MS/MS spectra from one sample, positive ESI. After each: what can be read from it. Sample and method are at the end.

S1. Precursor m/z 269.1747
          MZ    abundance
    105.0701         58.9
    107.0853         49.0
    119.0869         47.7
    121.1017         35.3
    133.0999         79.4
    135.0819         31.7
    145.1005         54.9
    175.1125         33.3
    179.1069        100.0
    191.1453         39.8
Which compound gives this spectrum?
Composition C15H25O4+; not identified further. Likely class: Prenol lipids. RT = 153 s.
Fragment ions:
- 105.0701 = C8H9+
- 107.0853 = C8H11+
- 121.1017 = C9H13+
- 145.1005 = C11H13+
- 175.1125 = C12H15O+
- 179.1069 = C11H15O2+
Possible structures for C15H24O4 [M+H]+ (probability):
- Deoxydihydro-artemisinin, CC1CCC2C(C)C(O)OC3OC4(C)CCC1C32O4 6%
- CC1CCC2C(C)COC3OC4(C)CCC1C32OO4 4%
- other 90%

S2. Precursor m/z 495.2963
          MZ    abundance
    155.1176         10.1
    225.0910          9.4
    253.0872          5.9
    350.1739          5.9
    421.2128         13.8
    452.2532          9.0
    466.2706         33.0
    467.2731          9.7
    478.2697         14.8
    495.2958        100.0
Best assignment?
C28H39N4O4+; most likely C28H38N4O4 as [M+H]+. No structure assigned. Likely class: Macrolactams. RT = 166 s.
Fragment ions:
- 155.1176 = C8H15N2O+
- 225.0910 = C15H13O2+
- 253.0872 = C16H13O3+
- 421.2128 = C25H29N2O4+
- 452.2532 = C26H34N3O4+
- 466.2706 = C27H36N3O4+
- 478.2697 = C28H36N3O4+
- 495.2958 = C28H39N4O4+ precursor
Possible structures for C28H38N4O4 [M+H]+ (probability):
- O=C1CC2NCCCNCCCCN(CCCN1)C(=O)CCc1ccc(O)c(c1)Oc1ccc2cc1 (in silico) 18%
- other 82%

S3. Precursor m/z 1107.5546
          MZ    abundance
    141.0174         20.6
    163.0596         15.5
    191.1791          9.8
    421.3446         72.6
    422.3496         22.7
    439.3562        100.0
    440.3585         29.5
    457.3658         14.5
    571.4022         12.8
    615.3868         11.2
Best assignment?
[M+H]+ of C53H86O24; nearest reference CC1(C)CC2C3=CCC4C5(C)CCC(OC6OC(C(=O)O)C(O)C(O)C6OC6OC(CO)C(O)C(O)C6O)C(C)(CO)C5CCC4(C)C3(C)CCC2(C)C(OC2OCC(O)C(OC3OC(CO)C(O)C(O)C3O)C2O)C1O, or a close isomer. Compound class: Lipids and lipid-like molecules / Prenol lipids. RT = 249 s.
Fragment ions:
- 141.0174 = C6H5O4+
- 163.0596 = C6H11O5+
- 191.1791 = C14H23+
- 421.3446 = C30H45O+
- 439.3562 = C30H47O2+
- 457.3658 = C30H49O3+
- 615.3868 = C36H55O8+

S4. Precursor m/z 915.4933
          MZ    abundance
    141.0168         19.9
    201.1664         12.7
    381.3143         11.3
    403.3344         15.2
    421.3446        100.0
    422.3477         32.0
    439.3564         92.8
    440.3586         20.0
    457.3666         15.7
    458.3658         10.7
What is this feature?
C46H75O18+; most likely C46H74O18 as [M+H]+. No structure assigned. RT = 258 s.
Fragment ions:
- 381.3143 = C27H41O+
- 403.3344 = C30H43+
- 421.3446 = C30H45O+
- 439.3564 = C30H47O2+
- 457.3666 = C30H49O3+

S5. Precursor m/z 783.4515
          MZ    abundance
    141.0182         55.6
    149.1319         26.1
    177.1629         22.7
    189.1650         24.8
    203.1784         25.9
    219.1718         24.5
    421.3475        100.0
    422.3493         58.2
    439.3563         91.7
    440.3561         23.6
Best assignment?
C41H67O14+; most likely C41H66O14 as [M+H]+. No structure assigned. RT = 271 s.
Fragment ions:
- 141.0182 = C6H5O4+
- 149.1319 = C11H17+
- 177.1629 = C13H21+
- 421.3475 = C30H45O+
- 439.3563 = C30H47O2+

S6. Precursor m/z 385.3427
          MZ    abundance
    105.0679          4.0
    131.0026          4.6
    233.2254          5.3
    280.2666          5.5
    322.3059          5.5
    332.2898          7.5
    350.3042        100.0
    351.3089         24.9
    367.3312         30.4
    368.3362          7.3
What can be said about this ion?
Composition C22H45N2O3+; not identified further. RT = 309 s.
Fragment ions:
- 350.3042 = C22H40NO2+
- 367.3312 = C22H43N2O2+

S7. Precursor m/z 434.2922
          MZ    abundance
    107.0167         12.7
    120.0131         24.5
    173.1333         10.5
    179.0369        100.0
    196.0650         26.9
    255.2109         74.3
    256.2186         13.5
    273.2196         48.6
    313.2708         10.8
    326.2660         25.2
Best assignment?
Composition C22H44NO5S+; not identified further. Likely class: Carboxylic acids and derivatives. RT = 416 s.
Fragment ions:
- 107.0167 = C3H7O2S+
- 173.1333 = C13H17+
- 179.0369 = C6H11O4S+
- 255.2109 = C19H27+
- 256.2186 = C19H28+•

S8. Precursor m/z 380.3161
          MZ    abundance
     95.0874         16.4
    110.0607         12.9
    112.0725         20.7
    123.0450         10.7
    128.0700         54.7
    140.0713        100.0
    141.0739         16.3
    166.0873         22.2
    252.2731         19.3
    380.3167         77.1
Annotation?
Composition C23H42NO3+; not identified further. RT = 496 s.
Fragment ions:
- 110.0607 = C6H8NO+
- 123.0450 = C7H7O2+
- 128.0700 = C6H10NO2+
- 140.0713 = C7H10NO2+
- 380.3167 = C23H42NO3+ precursor

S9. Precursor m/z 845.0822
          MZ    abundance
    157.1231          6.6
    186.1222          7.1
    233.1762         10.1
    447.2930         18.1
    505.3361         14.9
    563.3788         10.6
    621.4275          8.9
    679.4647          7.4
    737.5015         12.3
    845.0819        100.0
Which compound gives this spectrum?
Unassigned. RT = 569 s

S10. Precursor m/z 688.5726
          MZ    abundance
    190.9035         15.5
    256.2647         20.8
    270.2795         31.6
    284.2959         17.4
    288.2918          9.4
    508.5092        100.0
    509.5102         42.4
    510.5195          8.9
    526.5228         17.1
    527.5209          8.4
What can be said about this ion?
C39H78NO8+; most likely C39H77NO8 as [M+H]+. No structure assigned. RT = 575 s.
Fragment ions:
- 256.2647 = C16H34NO+
- 270.2795 = C17H36NO+
- 284.2959 = C18H38NO+
- 508.5092 = C33H66NO2+
- 527.5209 = C37H67O+

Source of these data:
Organism: Mus musculus
Instrument: impact
Study design: Mouse caecum tissue extracts were profiled by untargeted LC-MS/MS to study metabolites linked to intestinal FXR agonism and colon cancer. Runs include healthy caecum samples, colorectal cancer samples, solvent blanks, wash runs and standard mixes.
Sample: extract: methanol-water (1:1); health: healthy; material: caecum tissue; method: C18 RP-UHPLC, Bruker Maxis Impact, positive ESI
Data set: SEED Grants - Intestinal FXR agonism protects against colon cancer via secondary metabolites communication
Keywords: SEED Grants, Mouse, GNPS, Metabolomics
